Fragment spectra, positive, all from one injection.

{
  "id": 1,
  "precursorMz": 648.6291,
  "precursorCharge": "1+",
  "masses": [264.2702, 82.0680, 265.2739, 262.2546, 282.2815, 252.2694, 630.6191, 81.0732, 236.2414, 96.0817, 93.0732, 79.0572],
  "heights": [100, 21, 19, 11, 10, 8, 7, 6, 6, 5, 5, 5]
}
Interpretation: Level 3: Cer 18:1;O2/24:1 | C42H81NO3 | [M+H]+. Observed at 8.1 min.
Assigned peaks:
630.6191 = C42H80NO2+
282.2815 = C18H36NO+
264.2702 = C18H34N+
262.2546 = C18H32N+
252.2694 = C17H34N+
96.0817 = C6H10N+

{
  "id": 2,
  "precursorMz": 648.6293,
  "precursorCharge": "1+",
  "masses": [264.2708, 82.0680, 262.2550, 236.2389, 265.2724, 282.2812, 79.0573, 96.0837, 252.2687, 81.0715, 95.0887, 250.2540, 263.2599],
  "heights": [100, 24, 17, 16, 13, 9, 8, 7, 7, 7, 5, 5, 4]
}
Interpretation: Level 3: Cer 18:1;O2/24:1 | C42H81NO3 | [M+H]+. Observed at 8.2 min.
Assigned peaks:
282.2812 = C18H36NO+
264.2708 = C18H34N+
262.2550 = C18H32N+
252.2687 = C17H34N+
250.2540 = C17H32N+
236.2389 = C16H30N+

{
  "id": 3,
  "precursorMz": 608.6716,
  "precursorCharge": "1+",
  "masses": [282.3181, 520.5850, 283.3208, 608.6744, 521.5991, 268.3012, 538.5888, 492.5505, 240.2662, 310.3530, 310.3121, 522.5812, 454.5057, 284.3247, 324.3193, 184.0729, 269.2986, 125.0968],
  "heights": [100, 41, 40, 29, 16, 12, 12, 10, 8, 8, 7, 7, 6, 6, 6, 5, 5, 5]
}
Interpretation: The ion is C41H86NO+. Confidence 0.97. Observed at 8.8 min.
Assigned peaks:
608.6744 = precursor
538.5888 = C36H76NO+
521.5991 = C37H77+
520.5850 = C36H74N+
492.5505 = C34H70N+
282.3181 = C19H40N+
268.3012 = C18H38N+

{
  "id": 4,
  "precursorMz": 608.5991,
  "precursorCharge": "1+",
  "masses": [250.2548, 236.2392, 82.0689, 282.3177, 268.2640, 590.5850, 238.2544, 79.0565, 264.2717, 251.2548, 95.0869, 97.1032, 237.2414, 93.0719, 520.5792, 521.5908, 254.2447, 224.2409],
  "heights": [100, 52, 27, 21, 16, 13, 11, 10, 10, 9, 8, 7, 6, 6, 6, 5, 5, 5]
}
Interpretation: C39H78NO3+; most likely C39H77NO3 as [M+H]+. No structure assigned. Likely class: Sphingolipids. Confidence 0.96. Observed at 7.8 min.
Assigned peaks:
590.5850 = C39H76NO2+
520.5792 = C36H74N+
282.3177 = C19H40N+
268.2640 = C17H34NO+
250.2548 = C17H32N+
238.2544 = C16H32N+
236.2392 = C16H30N+
95.0869 = C7H11+

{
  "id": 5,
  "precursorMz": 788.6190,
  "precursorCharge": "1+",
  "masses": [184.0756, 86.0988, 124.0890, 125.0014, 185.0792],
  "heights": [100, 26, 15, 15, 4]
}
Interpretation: Lipid: PC 36:1 (C44H86NO8P, [M+H]+). Sum composition; the individual chains are not resolved. Observed at 8.0 min.
Assigned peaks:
184.0756 = C12H10NO+
125.0014 = C2H6O4P+

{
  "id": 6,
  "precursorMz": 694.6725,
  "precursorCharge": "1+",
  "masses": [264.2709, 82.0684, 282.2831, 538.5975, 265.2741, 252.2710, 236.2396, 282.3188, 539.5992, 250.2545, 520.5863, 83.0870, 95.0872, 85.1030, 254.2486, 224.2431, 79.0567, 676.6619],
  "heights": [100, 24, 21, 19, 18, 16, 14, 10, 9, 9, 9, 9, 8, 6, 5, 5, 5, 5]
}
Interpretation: C44H88NO4+; most likely C44H87NO4 as [M+H]+. No structure assigned. Likely class: Sphingolipids. Confidence 0.92. Observed at 8.2 min.
Assigned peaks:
676.6619 = C44H86NO3+
538.5975 = C36H76NO+
520.5863 = C36H74N+
264.2709 = C18H34N+
254.2486 = C16H32NO+
252.2710 = C17H34N+
250.2545 = C17H32N+
236.2396 = C16H30N+

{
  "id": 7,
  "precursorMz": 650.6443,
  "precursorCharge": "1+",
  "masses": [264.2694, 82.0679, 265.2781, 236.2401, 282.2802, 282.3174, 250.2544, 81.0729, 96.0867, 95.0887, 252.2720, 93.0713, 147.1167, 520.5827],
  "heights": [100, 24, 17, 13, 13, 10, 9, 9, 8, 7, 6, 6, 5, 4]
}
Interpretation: Fragments are those of a ceramide. Mass fits Cer 18:1;O2/24:0, C42H83NO3, as [M+H]+. Observed at 8.5 min.
Assigned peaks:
520.5827 = C36H74N+
282.3174 = C19H40N+
282.2802 = C18H36NO+
264.2694 = C18H34N+
250.2544 = C17H32N+
147.1167 = C11H15+
93.0713 = C7H9+

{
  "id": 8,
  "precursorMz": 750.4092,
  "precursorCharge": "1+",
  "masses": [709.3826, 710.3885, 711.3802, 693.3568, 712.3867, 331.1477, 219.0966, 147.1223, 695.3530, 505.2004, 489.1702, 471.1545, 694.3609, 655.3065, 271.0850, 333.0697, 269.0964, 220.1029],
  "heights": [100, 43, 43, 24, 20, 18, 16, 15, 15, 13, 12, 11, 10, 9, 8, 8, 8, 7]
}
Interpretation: Formula only (level 4): ion C42H50F2N9O2+; adduct uncertain. Observed at 8.8 min.
Assigned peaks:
709.3826 = C40H47F2N8O2+
655.3065 = C39H37F2N8+
219.0966 = C14H13F2+

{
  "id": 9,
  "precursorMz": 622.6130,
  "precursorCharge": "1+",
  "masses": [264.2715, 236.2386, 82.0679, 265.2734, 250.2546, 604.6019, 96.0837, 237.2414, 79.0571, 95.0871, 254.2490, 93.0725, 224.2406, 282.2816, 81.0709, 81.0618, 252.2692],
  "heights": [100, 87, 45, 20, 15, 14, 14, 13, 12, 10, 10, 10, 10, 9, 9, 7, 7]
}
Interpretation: ceramide; Cer 40:1;O2; C40H79NO3; [M+H]+. Observed at 8.0 min.
Assigned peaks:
604.6019 = C40H78NO2+
282.2816 = C18H36NO+
254.2490 = C16H32NO+
252.2692 = C17H34N+
250.2546 = C17H32N+
236.2386 = C16H30N+
81.0709 = C6H9+

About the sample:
MS platform: maXis
Sample: run type: pooled QC
Project: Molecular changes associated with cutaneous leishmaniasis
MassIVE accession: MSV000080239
